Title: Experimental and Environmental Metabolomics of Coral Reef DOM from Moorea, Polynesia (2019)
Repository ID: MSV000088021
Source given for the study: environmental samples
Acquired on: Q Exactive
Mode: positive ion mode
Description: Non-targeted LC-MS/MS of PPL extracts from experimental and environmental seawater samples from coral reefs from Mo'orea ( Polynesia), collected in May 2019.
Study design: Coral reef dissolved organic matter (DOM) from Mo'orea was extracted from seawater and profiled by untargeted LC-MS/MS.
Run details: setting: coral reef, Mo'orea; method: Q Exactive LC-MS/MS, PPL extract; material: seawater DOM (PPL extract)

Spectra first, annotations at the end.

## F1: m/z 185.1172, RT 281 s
LARGE (>30%) | 107.0856 [C8H11+], 109.0648 [C7H9O+], 121.1012 [C9H13+], 149.0962 [C10H13O+], 167.1068 [C10H15O2+]
MEDIUM (10-30%) | 93.0699 [C7H9+], 105.0699 [C8H9+], 139.1118 [C9H15O+]
SMALL (<10%) | 79.0544 [C6H7+], 81.0701 [C6H9+], 83.0494, 85.0650, 91.0541, 95.0492, 95.0855 [C7H11+], 97.0648 [C6H9O+], 111.0441 [C6H7O2+], 123.1169, 125.0598, 125.0962 [C8H13O+], 127.0754, 131.0856 [C10H11+]
## F2: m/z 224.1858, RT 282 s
LARGE (>30%) | 131.1067 [C7H15O2+], 207.1592 [C10H23O4+]
MEDIUM (10-30%) | 117.0910 [C6H13O2+]
SMALL (<10%) | 189.1486
## F3: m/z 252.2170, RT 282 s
LARGE (>30%) | 117.0911 [C6H13O2+], 118.0944, 131.1068 [C7H15O2+], 207.1593 [C10H23O4+]
MEDIUM (10-30%) | 107.0856 [C8H11+], 176.1363, 217.0637
SMALL (<10%) | 79.0545 [C6H7+], 81.0701, 93.0702 [C7H9+], 99.0804 [C6H11O+], 100.0838, 125.0597, 135.1015, 175.1330 [C9H19O3+], 181.0861, 189.1487, 220.0967, 234.1125, 234.1524, 235.0161, 252.2180 [C12H30NO4+ precursor]
## F4: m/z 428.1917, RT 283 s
LARGE (>30%) | 114.0915, 283.1332 [C18H19O3+], 301.1438 [C18H21O4+], 329.1389 [C19H21O5+], 347.1116, 347.1496 [C19H23O6+], 348.2174, 357.1335 [C20H21O6+], 365.1602 [C19H25O7+], 375.1444 [C20H23O7+], 393.1159, 393.1553 [C20H25O8+], 411.1727
MEDIUM (10-30%) | 241.1222, 255.1389 [C17H19O2+], 287.1281 [C17H19O4+], 311.1280 [C19H19O4+], 315.1233 [C18H19O5+], 333.1333 [C18H21O6+], 365.1227 [C18H21O8+], 375.1059, 411.1270
## F5: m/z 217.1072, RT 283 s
LARGE (>30%) | 111.0441 [C6H7O2+], 155.0703 [C8H11O3+], 173.0810 [C8H13O4+], 217.1072 [C10H17O5+ precursor]
MEDIUM (10-30%) | 83.0493 [C5H7O+], 101.0598 [C5H9O2+], 129.0547 [C6H9O3+], 199.0965 [C10H15O4+]
SMALL (<10%) | 85.0649, 87.0442, 89.0234, 89.0598 [C4H9O2+], 113.0598, 127.0754 [C7H11O2+], 147.0653, 199.1479
## F6: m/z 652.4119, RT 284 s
LARGE (>30%) | 89.0598 [C4H9O2+], 133.0860 [C6H13O3+]
MEDIUM (10-30%) | 87.0442 [C4H7O2+], 177.1123 [C8H17O4+]
SMALL (<10%) | 131.0703 [C6H11O3+], 175.0969 [C8H15O4+], 221.1384 [C10H21O5+], 635.3840
## F7: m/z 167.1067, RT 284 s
LARGE (>30%) | 107.0856 [C8H11+], 109.0648 [C7H9O+], 121.1012 [C9H13+], 149.0962 [C10H13O+], 167.1067 [C10H15O2+ precursor]
MEDIUM (10-30%) | 79.0544 [C6H7+], 93.0700 [C7H9+], 105.0700 [C8H9+]
SMALL (<10%) | 81.0701 [C6H9+], 84.9598, 91.0543, 95.0492 [C6H7O+], 95.0856, 97.0648, 97.1012, 125.0710, 125.0962 [C8H13O+], 131.0856 [C10H11+], 139.1118 [C9H15O+]
## F8: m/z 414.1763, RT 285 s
LARGE (>30%) | 315.1238 [C18H19O5+], 333.1346, 351.1456, 361.1291 [C19H21O7+], 361.1669, 379.1400 [C19H23O8+], 379.1781, 397.1482
MEDIUM (10-30%) | 114.0915, 241.1232 [C16H17O2+], 243.1385 [C16H19O2+], 269.1187, 273.1135, 287.1289 [C17H19O4+], 297.1133 [C18H17O4+], 305.1397, 315.1600, 319.1189, 333.1708, 337.1297, 343.1185 [C19H19O6+], 343.1557
## F9: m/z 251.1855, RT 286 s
LARGE (>30%) | 117.0911 [C6H13O2+]
MEDIUM (10-30%) | 175.1331 [C9H19O3+], 251.1866 [C12H27O5+ precursor]
SMALL (<10%) | 81.0701, 83.0494, 99.0805 [C6H11O+], 107.0856, 109.0650, 111.0918, 115.0755, 119.0858, 123.0805, 135.1016, 145.1014, 149.0965, 175.1122, 191.1433, 193.1446, 215.1433, 233.1166, 233.1555, 233.1766
## F10: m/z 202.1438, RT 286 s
LARGE (>30%) | 149.0962 [C10H13O+], 167.1068 [C10H15O2+]
MEDIUM (10-30%) | 107.0856 [C8H11+], 121.1012 [C9H13+], 185.1172 [C10H17O3+]
SMALL (<10%) | 93.0699, 95.0856, 105.0699, 109.0649 [C7H9O+], 131.0855, 139.1118 [C9H15O+]
## F11: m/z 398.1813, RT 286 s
LARGE (>30%) | 299.1280 [C18H19O4+], 317.1386 [C18H21O5+], 335.1495 [C18H23O6+], 345.1335 [C19H21O6+], 363.1443 [C19H23O7+], 381.1553 [C19H25O8+]
MEDIUM (10-30%) | 229.1222 [C15H17O2+], 243.1379 [C16H19O2+], 257.1175 [C16H17O3+], 271.1329 [C17H19O3+], 275.1281 [C16H19O4+], 289.1438 [C17H21O4+], 299.1644, 303.1235 [C17H19O5+], 327.1221 [C19H19O5+], 327.1595, 335.1123 [C17H19O7+], 345.1705, 363.1064, 363.1815, 381.1160, 398.1792 [C19H28NO8+ precursor]
## F12: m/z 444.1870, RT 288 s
LARGE (>30%) | 89.0599 [C4H9O2+], 127.0757 [C7H11O2+], 133.0860 [C6H13O3+], 299.1280 [C18H19O4+], 317.1386 [C18H21O5+], 345.1334 [C19H21O6+], 363.1442 [C19H23O7+], 373.1257, 381.1563, 391.1388 [C20H23O8+], 391.1775, 409.1489 [C20H25O9+], 427.1600 [C20H27O10+]
MEDIUM (10-30%) | 87.0442 [C4H7O2+], 99.0443 [C5H7O2+], 103.0391 [C4H7O3+], 257.1173, 327.1226 [C19H19O5+], 331.1173 [C18H19O6+], 345.1708, 349.1281 [C18H21O7+], 373.1659
## F13: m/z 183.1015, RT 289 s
LARGE (>30%) | 95.0856 [C7H11+], 99.0441 [C5H7O2+], 123.0805 [C8H11O+], 125.0598 [C7H9O2+], 137.0962 [C9H13O+], 165.0911 [C10H13O2+], 183.1017 [C10H15O3+ precursor]
MEDIUM (10-30%) | 81.0701 [C6H9+], 93.0700 [C7H9+], 95.0492 [C6H7O+], 97.0649 [C6H9O+], 105.0700 [C8H9+], 109.0649 [C7H9O+], 109.1013 [C8H13+], 111.0441 [C6H7O2+], 113.9637, 119.0856 [C9H11+], 127.0754 [C7H11O2+], 141.0910 [C8H13O2+], 147.0805 [C10H11O+], 153.0912 [C9H13O2+], 155.1067 [C9H15O2+]
## F14: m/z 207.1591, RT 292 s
LARGE (>30%) | 131.1067 [C7H15O2+]
MEDIUM (10-30%) | 107.0856 [C8H11+], 117.0911 [C6H13O2+], 119.0855 [C9H11+], 147.1168, 149.0961, 161.0962, 189.0906, 189.1271
SMALL (<10%) | 81.0701 [C6H9+], 93.0701 [C7H9+], 105.0698 [C8H9+], 109.0648 [C7H9O+], 121.1012 [C9H13+], 123.0807 [C8H11O+], 133.1012, 135.0804, 147.0806, 161.1326, 165.0911, 165.1270, 175.1118
## F15: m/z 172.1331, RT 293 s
LARGE (>30%) | 95.0856 [C7H11+], 123.0805 [C8H11O+]
MEDIUM (10-30%) | 81.0701 [C6H9+], 98.0965 [C6H12N+], 140.1070 [C8H14NO+], 172.1333 [C9H18NO2+ precursor]
SMALL (<10%) | 79.0545 [C6H7+], 93.0700, 97.1013, 105.0699, 109.1013 [C8H13+], 112.1121, 120.0809 [C8H10N+], 122.0965, 155.1068
## F16: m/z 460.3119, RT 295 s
LARGE (>30%) | 89.0598 [C4H9O2+], 99.0805 [C6H11O+], 133.0860 [C6H13O3+], 443.2855 [C20H43O10+]
MEDIUM (10-30%) | 81.0701 [C6H9+], 87.0442 [C4H7O2+], 103.0753 [C5H11O2+], 143.1068 [C8H15O2+], 177.1124 [C8H17O4+], 187.1329 [C10H19O3+], 239.1490 [C10H23O6+], 379.1365, 425.1352
SMALL (<10%) | 283.1746 [C12H27O7+], 343.1544, 361.1278, 361.1678, 389.1631, 397.1493, 407.1237, 407.1792, 425.1850
## F17: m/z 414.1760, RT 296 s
LARGE (>30%) | 89.0598 [C4H9O2+], 133.0861 [C6H13O3+], 287.1281 [C17H19O4+], 315.1229 [C18H19O5+], 315.1595, 333.1334 [C18H21O6+], 343.1545, 351.1444 [C18H23O7+], 361.1280 [C19H21O7+], 361.1659, 379.1388 [C19H23O8+], 379.1769, 397.1470
MEDIUM (10-30%) | 241.1226 [C16H17O2+], 245.1173 [C15H17O3+], 273.1127 [C16H17O4+], 283.1755, 297.1487, 305.1387 [C17H21O5+], 333.1706, 337.1291 [C17H21O7+], 343.1173 [C19H19O6+]
## F18: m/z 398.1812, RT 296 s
LARGE (>30%) | 299.1280 [C18H19O4+], 317.1386 [C18H21O5+], 335.1493 [C18H23O6+], 345.1333 [C19H21O6+], 363.1442 [C19H23O7+], 381.1544 [C19H25O8+]
MEDIUM (10-30%) | 99.0441 [C5H7O2+], 229.1225 [C15H17O2+], 243.1384 [C16H19O2+], 257.1174 [C16H17O3+], 271.1329 [C17H19O3+], 273.1488 [C17H21O3+], 289.1437 [C17H21O4+], 299.1645, 303.1228 [C17H19O5+], 317.1751, 327.1228 [C19H19O5+], 327.1599, 345.1707, 363.1067, 363.1817, 398.1789 [C19H28NO8+ precursor]
## F19: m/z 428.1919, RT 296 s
LARGE (>30%) | 301.1439 [C18H21O4+], 329.1387 [C19H21O5+], 347.1492 [C19H23O6+], 357.1333 [C20H21O6+], 365.1604 [C19H25O7+], 375.1443 [C20H23O7+], 393.1155, 393.1550 [C20H25O8+], 411.1689
MEDIUM (10-30%) | 283.1333 [C18H19O3+], 287.1280 [C17H19O4+], 305.1389 [C17H21O5+], 311.1279 [C19H19O4+], 315.1231 [C18H19O5+], 319.1548 [C18H23O5+], 329.1757, 333.1338 [C18H21O6+], 347.1116, 351.1444 [C18H23O7+], 365.1224 [C18H21O8+], 375.1057, 375.1824
## F20: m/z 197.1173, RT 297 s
LARGE (>30%) | 107.0856 [C8H11+], 133.1013 [C10H13+], 135.1169 [C10H15+], 161.0962 [C11H13O+], 179.1067 [C11H15O2+], 197.1173 [C11H17O3+ precursor]
MEDIUM (10-30%) | 93.0700 [C7H9+], 97.0649, 119.0856 [C9H11+], 137.0962 [C9H13O+], 139.0755
SMALL (<10%) | 79.0544 [C6H7+], 91.0543 [C7H7+], 95.0492 [C6H7O+], 95.0856 [C7H11+], 105.0699 [C8H9+], 109.0649 [C7H9O+], 109.1013 [C8H13+], 121.0648 [C8H9O+], 123.0805 [C8H11O+], 137.0598 [C8H9O2+], 151.1118 [C10H15O+]
## F21: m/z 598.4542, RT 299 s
LARGE (>30%) | 598.4543 [C31H60N5O6+ precursor]
MEDIUM (10-30%) | 114.0914 [C6H12NO+], 209.1650 [C12H21N2O+], 242.1752 [C13H24NO3+], 485.3704 [C25H49N4O5+]
SMALL (<10%) | 96.0808 [C6H10N+], 113.1074 [C6H13N2+], 129.0910 [C7H13O2+], 146.1176 [C7H16NO2+], 226.1915 [C12H24N3O+], 227.1755 [C12H23N2O2+], 228.1595 [C12H22NO3+], 241.1915 [C13H25N2O2+], 259.2018 [C13H27N2O3+], 322.2492 [C18H32N3O2+], 340.2598 [C18H34N3O3+], 354.2750 [C19H36N3O3+], 355.2593 [C19H35N2O4+], 372.2859 [C19H38N3O4+], 453.3435 [C24H45N4O4+], 467.3597 [C25H47N4O4+], 580.4434 [C31H58N5O5+]
## F22: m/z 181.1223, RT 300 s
LARGE (>30%) | 121.1012 [C9H13+], 123.0804 [C8H11O+]
MEDIUM (10-30%) | 81.0701 [C6H9+], 89.0598, 90.0631, 93.0699 [C7H9+], 95.0856 [C7H11+], 105.0699 [C8H9+], 109.0648 [C7H9O+], 145.1012 [C11H13+]
SMALL (<10%) | 79.0544, 85.0649 [C5H9O+], 95.0492 [C6H7O+], 99.0805, 102.0994, 107.0703, 108.0736, 111.0805, 139.1118 [C9H15O+], 163.1118 [C11H15O+], 164.1364, 181.1222 [C11H17O2+ precursor]
## F23: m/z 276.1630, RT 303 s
LARGE (>30%) | 75.0266 [C3H7S+], 116.1071 [C6H14NO+], 234.1160 [C10H20NO3S+], 276.1633 [C13H26NO3S+ precursor]
MEDIUM (10-30%) | 98.0965 [C6H12N+], 117.0733 [C6H13S+], 119.0162 [C4H7O2S+], 190.1261 [C9H20NOS+]
## F24: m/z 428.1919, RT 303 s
LARGE (>30%) | 329.1389 [C19H21O5+], 347.1496 [C19H23O6+], 365.1600 [C19H25O7+], 375.1444 [C20H23O7+], 393.1554 [C20H25O8+], 411.1687
MEDIUM (10-30%) | 203.1069 [C13H15O2+], 241.1231, 259.1331 [C16H19O3+], 269.1180 [C17H17O3+], 283.1332 [C18H19O3+], 285.1492 [C18H21O3+], 287.1281 [C17H19O4+], 301.1442 [C18H21O4+], 305.1391 [C17H21O5+], 311.1277 [C19H19O4+], 329.1752, 333.1332 [C18H21O6+], 347.1121 [C18H19O7+], 351.1441 [C18H23O7+], 357.1334 [C20H21O6+], 393.1154
## F25: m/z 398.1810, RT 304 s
LARGE (>30%) | 299.1283 [C18H19O4+], 317.1388 [C18H21O5+], 335.1493 [C18H23O6+], 345.1334 [C19H21O6+], 345.1708, 363.1443 [C19H23O7+], 363.1819, 381.1548 [C19H25O8+]
MEDIUM (10-30%) | 99.0442 [C5H7O2+], 229.1233 [C15H17O2+], 243.1383 [C16H19O2+], 257.1169 [C16H17O3+], 271.1332 [C17H19O3+], 273.1490 [C17H21O3+], 275.1284 [C16H19O4+], 289.1438 [C17H21O4+], 299.1647, 317.1754, 321.1340 [C17H21O6+], 327.1227 [C19H19O5+], 327.1596, 398.1810 [C19H28NO8+ precursor]

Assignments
F1 (185.1172): Ion C10H17O3+, likely [M+H]+ of C10H16O3; structure open.
Structure candidates for C10H16O3 [M+H]+, most likely first: 16% 3-isopropenyl-6-oxoheptanoic acid, C=C(C)C(CCC(C)=O)CC(=O)O | 8% CC(=O)CCCCC1CCC(=O)O1 (in silico) | 76% not listed
F2 (224.1858): Ion C10H26NO4+, likely [M+NH4]+ of C10H22O4; structure open.
Structure candidates for C10H22O4 [M+NH4]+, most likely first: 8% COCC(C)OCC(C)OCC(C)O | 7% 3-[3-(3-methoxypropoxy)propoxy]propan-1-ol, COCCCOCCCOCCCO | 7% 1-[1-(2-methoxypropoxy)propan-2-yloxy]propan-2-ol, COC(C)COCC(C)OCC(C)O | 3% 1-[2-(2-methoxypropoxy)propoxy]propan-2-ol, COC(C)COC(C)COCC(C)O | 75% not listed
F3 (252.2170): Ion C12H30NO4+, likely [M+NH4]+ of C12H26O4; structure open.
F4 (428.1917): Composition C20H30NO9+; not identified further.
F5 (217.1072): Composition C10H17O5+; not identified further.
F6 (652.4119): [M+NH4]+ of C28H58O15. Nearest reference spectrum HO-PEG14-OH, OCCOCCOCCOCCOCCOCCOCCOCCOCCOCCOCCOCCOCCOCCO; the fit is partial, so an isomer is as likely.
F7 (167.1067): Composition C10H15O2+; not identified further. May be an in-source fragment.
F8 (414.1763): Ion C19H28NO9+, likely [M+NH4]+ of C19H24O9; structure open.
F9 (251.1855): Ion C12H27O5+, likely [M+H]+ of C12H26O5; structure open.
Structure candidates for C12H26O5 [M+H]+, most likely first: 16% Tetrapropylene glycol, CC(O)COC(C)COC(C)COC(C)CO | 7% 3-[3-[3-(3-hydroxypropoxy)propoxy]propoxy]propan-1-ol, OCCCOCCCOCCCOCCCO | 6% CC(O)COC(C)COCC(C)OCC(C)O | 4% CC(O)COCC(C)OC(C)COCC(C)O | 67% not listed
F10 (202.1438): Ion C10H20NO3+, likely [M+NH4]+ of C10H16O3; structure open. Class: Lactones.
Structure candidates for C10H16O3 [M+NH4]+, most likely first: 17% CC(=O)CCCCC1CCC(=O)O1 (in silico) | 3% CC(=O)CCC1CC(=O)OC1(C)C | 3% 6,6-dimethyl-5-(2-oxopropyl)oxan-2-one, CC(=O)CC1CCC(=O)OC1(C)C | 77% not listed
F11 (398.1813): Ion C19H28NO8+, likely [M+NH4]+ of C19H24O8; structure open.
F12 (444.1870): Ion C20H30NO10+, likely [M+NH4]+ of C20H26O10; structure open.
F13 (183.1015): Composition C10H15O3+; not identified further.
F14 (207.1591): Ion C10H23O4+, likely [M+H]+ of C10H22O4; structure open.
F15 (172.1331): Composition C9H18NO2+; not identified further.
F16 (460.3119): Ion C20H46NO10+, likely [M+NH4]+ of C20H42O10; structure open.
F17 (414.1760): Ion C19H28NO9+, likely [M+NH4]+ of C19H24O9; structure open.
F18 (398.1812): Ion C19H28NO8+, likely [M+NH4]+ of C19H24O8; structure open.
F19 (428.1919): Ion C20H30NO9+, likely [M+NH4]+ of C20H26O9; structure open.
F20 (197.1173): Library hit: Loliolide; C11H16O3; [M+H]+; CC1(C)CC(O)CC2(C)OC(=O)C=C12.
F21 (598.4542): Ion C31H60N5O6+, likely [M+H]+ of C31H59N5O6; structure open.
Structure candidates for C31H59N5O6 [M+H]+, most likely first: 18% COC(=O)CCCCCNC(=O)CCCCCNC(=O)CCCCCNC(=O)CCCCCNC(=O)CCCCCN (in silico) | 82% not listed
F22 (181.1223): Composition C11H17O2+; not identified further.
F23 (276.1630): C13H26NO3S+ fits the precursor and fragments; [M+H]+ of C13H25NO3S. Structure not assigned.
F24 (428.1919): Ion C20H30NO9+, likely [M+NH4]+ of C20H26O9; structure open.
F25 (398.1810): Ion C19H28NO8+, likely [M+NH4]+ of C19H24O8; structure open.
